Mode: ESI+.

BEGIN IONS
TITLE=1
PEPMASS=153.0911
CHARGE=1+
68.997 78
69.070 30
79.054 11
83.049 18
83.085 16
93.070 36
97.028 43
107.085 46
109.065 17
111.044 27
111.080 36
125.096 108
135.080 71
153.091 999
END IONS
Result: Ion C9H13O2+, likely [M+H]+ of C9H12O2; structure open. Observed at 14.1 min.
Peak formulas, by exact mass: m/z 153.091 C9H13O2+ (precursor); m/z 135.080 C9H11O+; m/z 125.096 C8H13O+; m/z 111.080 C7H11O+; m/z 111.044 C6H7O2+; m/z 109.065 C7H9O+; m/z 107.085 C8H11+; m/z 97.028 C5H5O2+; m/z 93.070 C7H9+; m/z 83.085 C6H11+; m/z 83.049 C5H7O+; m/z 79.054 C6H7+; m/z 69.070 C5H9+; m/z 68.997 C3HO2+

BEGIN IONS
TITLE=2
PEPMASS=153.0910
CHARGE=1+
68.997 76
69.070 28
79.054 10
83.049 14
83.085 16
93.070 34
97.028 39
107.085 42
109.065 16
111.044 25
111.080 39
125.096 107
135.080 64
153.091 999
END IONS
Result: Ion C9H13O2+, likely [M+H]+ of C9H12O2; structure open. Observed at 14.1 min.
Peak formulas, by exact mass: m/z 153.091 C9H13O2+ (precursor); m/z 135.080 C9H11O+; m/z 125.096 C8H13O+; m/z 111.080 C7H11O+; m/z 111.044 C6H7O2+; m/z 109.065 C7H9O+; m/z 107.085 C8H11+; m/z 97.028 C5H5O2+; m/z 93.070 C7H9+; m/z 83.085 C6H11+; m/z 83.049 C5H7O+; m/z 79.054 C6H7+; m/z 69.070 C5H9+; m/z 68.997 C3HO2+

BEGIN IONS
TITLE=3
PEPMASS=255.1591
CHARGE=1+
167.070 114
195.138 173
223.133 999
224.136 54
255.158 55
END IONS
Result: Ion C14H23O4+, likely [M+H]+ of C14H22O4; structure open. Observed at 14.2 min.
Peak formulas, by exact mass: m/z 255.158 C14H23O4+ (precursor); m/z 223.133 C13H19O3+; m/z 195.138 C12H19O2+; m/z 167.070 C9H11O3+

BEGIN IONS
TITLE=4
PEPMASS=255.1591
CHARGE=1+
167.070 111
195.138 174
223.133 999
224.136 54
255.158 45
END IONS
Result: Ion C14H23O4+, likely [M+H]+ of C14H22O4; structure open. Observed at 14.2 min.
Peak formulas, by exact mass: m/z 255.158 C14H23O4+ (precursor); m/z 223.133 C13H19O3+; m/z 195.138 C12H19O2+; m/z 167.070 C9H11O3+

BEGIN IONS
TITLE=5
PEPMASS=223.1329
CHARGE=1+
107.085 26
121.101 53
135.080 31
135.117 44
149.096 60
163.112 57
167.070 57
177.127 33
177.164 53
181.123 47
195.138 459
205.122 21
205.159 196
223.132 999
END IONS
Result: The ion is C13H19O3+. Observed at 14.2 min.
Peak formulas, by exact mass: m/z 223.132 C13H19O3+ (precursor); m/z 205.122 C13H17O2+; m/z 195.138 C12H19O2+; m/z 181.123 C11H17O2+; m/z 177.127 C12H17O+; m/z 167.070 C9H11O3+; m/z 163.112 C11H15O+; m/z 149.096 C10H13O+; m/z 135.117 C10H15+; m/z 135.080 C9H11O+; m/z 121.101 C9H13+; m/z 107.085 C8H11+

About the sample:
Organism or sample type: Ostreopsis
Instrument: LTQ Orbitrap Elite
This injection: extract: PPL solid phase extraction at pH 2; material: culture supernatant
Dataset: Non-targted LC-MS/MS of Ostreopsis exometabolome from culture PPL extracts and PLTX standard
